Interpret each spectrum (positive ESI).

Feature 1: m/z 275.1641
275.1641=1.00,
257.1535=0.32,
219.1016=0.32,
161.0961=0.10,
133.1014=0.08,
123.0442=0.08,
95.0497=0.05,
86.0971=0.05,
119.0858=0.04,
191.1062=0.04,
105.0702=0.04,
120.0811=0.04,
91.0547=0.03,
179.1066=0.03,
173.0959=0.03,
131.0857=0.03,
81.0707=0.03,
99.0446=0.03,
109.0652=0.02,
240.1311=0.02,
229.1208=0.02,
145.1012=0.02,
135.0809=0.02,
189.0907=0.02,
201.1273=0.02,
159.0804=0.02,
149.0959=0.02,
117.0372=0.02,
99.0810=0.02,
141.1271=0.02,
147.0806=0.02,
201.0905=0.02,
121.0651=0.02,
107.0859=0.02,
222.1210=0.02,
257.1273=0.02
Level 4: C17H23O3+. RT 5.0 min.
Annotated peaks: 81.0707 C6H9+; 91.0547 C7H7+; 95.0497 C6H7O+; 99.0446 C5H7O2+; 99.0810 C6H11O+; 105.0702 C8H9+; 107.0859 C8H11+; 109.0652 C7H9O+; 119.0858 C9H11+; 121.0651 C8H9O+; 123.0442 C7H7O2+; 131.0857 C10H11+; 133.1014 C10H13+; 135.0809 C9H11O+; 141.1271 C9H17O+; 145.1012 C11H13+; 147.0806 C10H11O+; 149.0959 C10H13O+; 159.0804 C11H11O+; 161.0961 C11H13O+; 173.0959 C12H13O+; 179.1066 C11H15O2+ (C6H8O lost); 189.0907 C12H13O2+ (C5H10O lost); 191.1062 C12H15O2+ (C5H8O lost); 201.0905 C13H13O2+ (C4H10O lost); 201.1273 C14H17O+ (C3H6O2 lost); 219.1016 C13H15O3+ (C4H8 lost); 257.1535 C17H21O2+ (H2O lost); 275.1641 precursor

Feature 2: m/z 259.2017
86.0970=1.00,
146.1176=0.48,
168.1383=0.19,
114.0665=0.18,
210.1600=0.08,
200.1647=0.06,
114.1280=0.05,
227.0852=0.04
Ion C13H27N2O3+, likely [M+H]+ of C13H26N2O3; structure open. RT 5.0 min.
Annotated peaks: 86.0970 C5H12N+; 114.1280 C7H16N+; 146.1176 C7H16NO2+; 168.1383 C10H18NO+ (C3H9NO2 lost); 200.1647 C11H22NO2+ (C2H5NO lost)

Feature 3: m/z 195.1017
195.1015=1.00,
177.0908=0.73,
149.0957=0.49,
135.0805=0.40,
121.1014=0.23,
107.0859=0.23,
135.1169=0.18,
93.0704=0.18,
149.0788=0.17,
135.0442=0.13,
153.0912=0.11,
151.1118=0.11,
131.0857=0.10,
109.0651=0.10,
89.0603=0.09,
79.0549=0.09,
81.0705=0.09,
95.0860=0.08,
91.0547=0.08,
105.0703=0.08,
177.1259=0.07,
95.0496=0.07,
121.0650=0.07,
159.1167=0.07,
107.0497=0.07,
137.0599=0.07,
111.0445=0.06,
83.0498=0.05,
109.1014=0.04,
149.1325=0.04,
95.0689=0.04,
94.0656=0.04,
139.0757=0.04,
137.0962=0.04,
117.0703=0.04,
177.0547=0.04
Ion C11H15O3+, likely [M+H]+ of C11H14O3; structure open. RT 5.0 min.
Annotated peaks: 79.0549 C6H7+; 81.0705 C6H9+; 83.0498 C5H7O+; 91.0547 C7H7+; 93.0704 C7H9+; 95.0496 C6H7O+; 95.0860 C7H11+; 105.0703 C8H9+ (C3H6O3 lost); 107.0497 C7H7O+ (C4H8O2 lost); 107.0859 C8H11+ (C3H4O3 lost); 109.0651 C7H9O+ (C4H6O2 lost); 109.1014 C8H13+ (C3H2O3 lost); 111.0445 C6H7O2+ (C5H8O lost); 117.0703 C9H9+ (C2H6O3 lost); 121.0650 C8H9O+ (C3H6O2 lost); 121.1014 C9H13+ (C2H2O3 lost); 131.0857 C10H11+ (CH2O2 + H2O lost); 135.0442 C8H7O2+ (C3H8O lost); 135.0805 C9H11O+ (C2H4O2 lost); 137.0599 C8H9O2+ (C3H6O lost); 137.0962 C9H13O+ (C2H2O2 lost); 139.0757 C8H11O2+ (C3H4O lost); 149.0957 C10H13O+ (CH2O2 lost); 151.1118 C10H15O+ (CO2 lost); 153.0912 C9H13O2+ (C2H2O lost); 177.0908 C11H13O2+ (H2O lost); 195.1015 precursor
Structure candidates for C11H14O3 [M+H]+, most likely first: Dehydrololiolide, (R)-, CC1(C)CC(=O)CC2(C)OC(=O)C=C12 (27%); not listed (73%)

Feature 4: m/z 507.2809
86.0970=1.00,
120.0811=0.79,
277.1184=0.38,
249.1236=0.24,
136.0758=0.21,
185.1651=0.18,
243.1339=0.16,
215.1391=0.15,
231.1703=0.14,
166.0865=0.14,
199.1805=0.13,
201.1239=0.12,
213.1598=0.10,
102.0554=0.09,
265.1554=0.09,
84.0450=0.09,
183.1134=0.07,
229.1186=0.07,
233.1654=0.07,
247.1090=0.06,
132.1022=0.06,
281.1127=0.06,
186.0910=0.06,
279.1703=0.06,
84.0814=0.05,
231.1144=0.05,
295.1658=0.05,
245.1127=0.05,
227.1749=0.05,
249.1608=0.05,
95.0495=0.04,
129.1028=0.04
Ion C25H39N4O7+, likely [M+H]+ of C25H38N4O7; structure open. RT 5.1 min.
Annotated peaks: 84.0450 C4H6NO+; 84.0814 C5H10N+; 86.0970 C5H12N+; 95.0495 C6H7O+; 102.0554 C4H8NO2+; 120.0811 C8H10N+; 129.1028 C6H13N2O+; 132.1022 C6H14NO2+; 136.0758 C8H10NO+; 166.0865 C9H12NO2+; 183.1134 C9H15N2O2+; 185.1651 C10H21N2O+; 186.0910 C12H12NO+; 199.1805 C11H23N2O+; 201.1239 C9H17N2O3+; 213.1598 C11H21N2O2+; 215.1391 C10H19N2O3+; 227.1749 C12H23N2O2+; 229.1186 C10H17N2O4+; 231.1703 C11H23N2O3+; 233.1654 C14H21N2O+; 243.1339 C11H19N2O4+; 245.1127 C10H17N2O5+; 247.1090 C13H15N2O3+; 249.1236 C13H17N2O3+; 249.1608 C14H21N2O2+; 265.1554 C14H21N2O3+; 277.1184 C14H17N2O4+; 279.1703 C15H23N2O3+; 281.1127 C13H17N2O5+; 295.1658 C15H23N2O4+

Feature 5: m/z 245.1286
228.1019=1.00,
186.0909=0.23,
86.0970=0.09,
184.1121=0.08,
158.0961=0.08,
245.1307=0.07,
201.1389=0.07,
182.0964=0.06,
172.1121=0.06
The ion is C14H17N2O2+. RT 5.1 min.
Annotated peaks: 86.0970 C5H12N+; 158.0961 C11H12N+ (C3H5NO2 lost); 172.1121 C12H14N+ (C2H3NO2 lost); 182.0964 C13H12N+ (CH5NO2 lost); 184.1121 C13H14N+ (CH3NO2 lost); 186.0909 C12H12NO+ (C2H5NO lost); 201.1389 C13H17N2+ (CO2 lost); 228.1019 C14H14NO2+ (NH3 lost); 245.1307 precursor

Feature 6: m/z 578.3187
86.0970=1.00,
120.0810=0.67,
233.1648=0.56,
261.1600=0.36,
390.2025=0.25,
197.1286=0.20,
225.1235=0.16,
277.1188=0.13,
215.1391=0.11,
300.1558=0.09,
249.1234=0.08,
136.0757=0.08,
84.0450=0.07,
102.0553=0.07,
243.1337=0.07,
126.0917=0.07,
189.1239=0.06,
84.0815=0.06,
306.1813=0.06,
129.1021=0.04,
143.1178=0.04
Ion C28H44N5O8+, likely [M+H]+ of C28H43N5O8; structure open. RT 5.1 min.
Annotated peaks: 84.0450 C4H6NO+; 84.0815 C5H10N+; 86.0970 C5H12N+; 102.0553 C4H8NO2+; 120.0810 C8H10N+; 126.0917 C7H12NO+; 129.1021 C6H13N2O+; 136.0757 C8H10NO+; 143.1178 C7H15N2O+; 189.1239 C8H17N2O3+; 197.1286 C10H17N2O2+; 215.1391 C10H19N2O3+; 225.1235 C11H17N2O3+; 233.1648 C14H21N2O+; 243.1337 C11H19N2O4+; 249.1234 C13H17N2O3+; 261.1600 C15H21N2O2+; 277.1188 C14H17N2O4+; 300.1558 C13H22N3O5+; 306.1813 C16H24N3O3+; 390.2025 C20H28N3O5+

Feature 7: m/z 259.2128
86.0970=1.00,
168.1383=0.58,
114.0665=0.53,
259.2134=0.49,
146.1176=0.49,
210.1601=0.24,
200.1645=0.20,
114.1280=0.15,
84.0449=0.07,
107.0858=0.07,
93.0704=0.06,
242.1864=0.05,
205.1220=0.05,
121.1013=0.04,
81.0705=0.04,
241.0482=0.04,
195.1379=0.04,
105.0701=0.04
Formula C12H26N4O2 ([M+H]+), rings plus double bonds: 2. No structure assigned. RT 5.1 min.
Annotated peaks: 81.0705 C6H9+; 84.0449 C4H6NO+; 86.0970 C5H12N+; 93.0704 C7H9+; 105.0701 C8H9+; 107.0858 C8H11+; 114.0665 C4H8N3O+; 114.1280 C7H16N+; 121.1013 C9H13+; 146.1176 C7H16NO2+; 168.1383 C10H18NO+ (C2H9N3O lost); 200.1645 C11H22NO2+ (CH5N3 lost); 210.1601 C11H20N3O+ (CH7NO lost); 242.1864 C12H24N3O2+ (NH3 lost); 259.2134 precursor

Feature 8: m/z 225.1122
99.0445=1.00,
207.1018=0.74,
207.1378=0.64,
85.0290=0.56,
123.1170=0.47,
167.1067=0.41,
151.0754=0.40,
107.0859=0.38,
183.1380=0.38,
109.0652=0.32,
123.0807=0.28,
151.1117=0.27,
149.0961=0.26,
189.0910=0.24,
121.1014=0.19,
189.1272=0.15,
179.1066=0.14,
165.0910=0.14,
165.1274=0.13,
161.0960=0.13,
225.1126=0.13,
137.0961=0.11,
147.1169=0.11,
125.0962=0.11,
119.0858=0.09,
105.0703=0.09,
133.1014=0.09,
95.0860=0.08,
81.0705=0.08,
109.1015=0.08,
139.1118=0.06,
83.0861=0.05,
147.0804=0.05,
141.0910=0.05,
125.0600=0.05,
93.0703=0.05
The ion is C12H17O4+. RT 5.1 min.
Annotated peaks: 81.0705 C6H9+; 83.0861 C6H11+; 85.0290 C4H5O2+; 93.0703 C7H9+; 95.0860 C7H11+; 99.0445 C5H7O2+; 105.0703 C8H9+; 107.0859 C8H11+; 109.0652 C7H9O+; 109.1015 C8H13+; 119.0858 C9H11+; 121.1014 C9H13+; 123.0807 C8H11O+; 123.1170 C9H15+; 125.0600 C7H9O2+; 125.0962 C8H13O+; 133.1014 C10H13+ (C2H4O4 lost); 137.0961 C9H13O+ (C3H4O3 lost); 139.1118 C9H15O+ (C3H2O3 lost); 141.0910 C8H13O2+ (C4H4O2 lost); 147.0804 C10H11O+ (C2H6O3 lost); 147.1169 C11H15+ (CH2O4 lost); 149.0961 C10H13O+ (C2H4O3 lost); 151.0754 C9H11O2+ (C3H6O2 lost); 151.1117 C10H15O+ (C2H2O3 lost); 161.0960 C11H13O+ (CH2O2 + H2O lost); 165.0910 C10H13O2+ (C2H4O2 lost); 167.1067 C10H15O2+ (C2H2O2 lost); 179.1066 C11H15O2+ (CH2O2 lost); 189.0910 C12H13O2+ (2 H2O lost); 207.1018 C12H15O3+ (H2O lost); 225.1126 precursor

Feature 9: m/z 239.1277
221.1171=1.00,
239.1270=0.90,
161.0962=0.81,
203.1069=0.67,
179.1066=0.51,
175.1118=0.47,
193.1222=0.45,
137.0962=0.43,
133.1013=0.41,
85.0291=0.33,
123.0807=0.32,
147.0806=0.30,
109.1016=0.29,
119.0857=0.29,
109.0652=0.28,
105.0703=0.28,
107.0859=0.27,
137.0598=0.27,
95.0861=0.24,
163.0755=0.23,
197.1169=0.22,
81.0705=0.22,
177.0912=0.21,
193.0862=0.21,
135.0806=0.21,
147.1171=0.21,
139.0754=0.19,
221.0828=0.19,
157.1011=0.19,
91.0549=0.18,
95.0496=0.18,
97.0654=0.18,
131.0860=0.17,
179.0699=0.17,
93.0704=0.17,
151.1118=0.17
Ion C13H19O4+, likely [M+H]+ of C13H18O4; structure open. RT 5.1 min.
Annotated peaks: 81.0705 C6H9+; 85.0291 C4H5O2+; 91.0549 C7H7+; 93.0704 C7H9+; 95.0496 C6H7O+; 95.0861 C7H11+; 97.0654 C6H9O+; 105.0703 C8H9+; 107.0859 C8H11+; 109.0652 C7H9O+; 109.1016 C8H13+; 119.0857 C9H11+; 123.0807 C8H11O+; 131.0860 C10H11+; 133.1013 C10H13+; 135.0806 C9H11O+; 137.0598 C8H9O2+; 137.0962 C9H13O+; 139.0754 C8H11O2+; 147.0806 C10H11O+ (C3H8O3 lost); 147.1171 C11H15+ (C2H4O4 lost); 151.1118 C10H15O+ (C3H4O3 lost); 157.1011 C12H13+ (CH6O4 lost); 161.0962 C11H13O+ (C2H6O3 lost); 163.0755 C10H11O2+ (C3H8O2 lost); 175.1118 C12H15O+ (CH2O2 + H2O lost); 177.0912 C11H13O2+ (C2H6O2 lost); 179.0699 C10H11O3+ (C3H8O lost); 179.1066 C11H15O2+ (C2H4O2 lost); 193.0862 C11H13O3+ (C2H6O lost); 193.1222 C12H17O2+ (CH2O2 lost); 197.1169 C11H17O3+ (C2H2O lost); 203.1069 C13H15O2+ (2 H2O lost); 221.1171 C13H17O3+ (H2O lost); 239.1270 precursor

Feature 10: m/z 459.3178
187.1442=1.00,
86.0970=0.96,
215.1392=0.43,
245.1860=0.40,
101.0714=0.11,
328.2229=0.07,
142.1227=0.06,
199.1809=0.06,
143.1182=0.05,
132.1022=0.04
Ion C22H43N4O6+, likely [M+H]+ of C22H42N4O6; structure open. RT 5.2 min.
Annotated peaks: 86.0970 C5H12N+; 101.0714 C4H9N2O+; 132.1022 C6H14NO2+; 142.1227 C8H16NO+; 143.1182 C7H15N2O+; 187.1442 C9H19N2O2+; 199.1809 C11H23N2O+; 215.1392 C10H19N2O3+; 245.1860 C12H25N2O3+; 328.2229 C16H30N3O4+

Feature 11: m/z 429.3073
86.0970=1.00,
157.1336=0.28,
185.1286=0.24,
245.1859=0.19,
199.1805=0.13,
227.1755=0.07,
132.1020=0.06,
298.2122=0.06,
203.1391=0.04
Ion C21H41N4O5+, likely [M+H]+ of C21H40N4O5; structure open. RT 5.2 min.
Annotated peaks: 86.0970 C5H12N+; 132.1020 C6H14NO2+; 157.1336 C8H17N2O+; 185.1286 C9H17N2O2+; 199.1805 C11H23N2O+; 203.1391 C9H19N2O3+; 227.1755 C12H23N2O2+; 245.1859 C12H25N2O3+; 298.2122 C15H28N3O3+

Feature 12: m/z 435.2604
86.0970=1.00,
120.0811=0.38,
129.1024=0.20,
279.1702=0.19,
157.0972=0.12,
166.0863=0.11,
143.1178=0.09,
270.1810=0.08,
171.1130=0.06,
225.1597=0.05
Ion C22H35N4O5+, likely [M+H]+ of C22H34N4O5; structure open. RT 5.2 min.
Annotated peaks: 86.0970 C5H12N+; 120.0811 C8H10N+; 129.1024 C6H13N2O+; 143.1178 C7H15N2O+; 157.0972 C7H13N2O2+; 166.0863 C9H12NO2+; 171.1130 C8H15N2O2+; 225.1597 C12H21N2O2+; 270.1810 C13H24N3O3+; 279.1702 C15H23N2O3+
Structure candidates for C22H34N4O5 [M+H]+, most likely first: CC(C)CC(NC(=O)CNC(=O)C(N)C(C)C)C(=O)NC(Cc1ccccc1)C(=O)O (in silico) (14%); not listed (86%)

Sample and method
Source given for the study: environmental samples
Instrument: Q Exactive
Method: DDA acquisition, positive mode
Material: seawater dissolved organic matter
Project: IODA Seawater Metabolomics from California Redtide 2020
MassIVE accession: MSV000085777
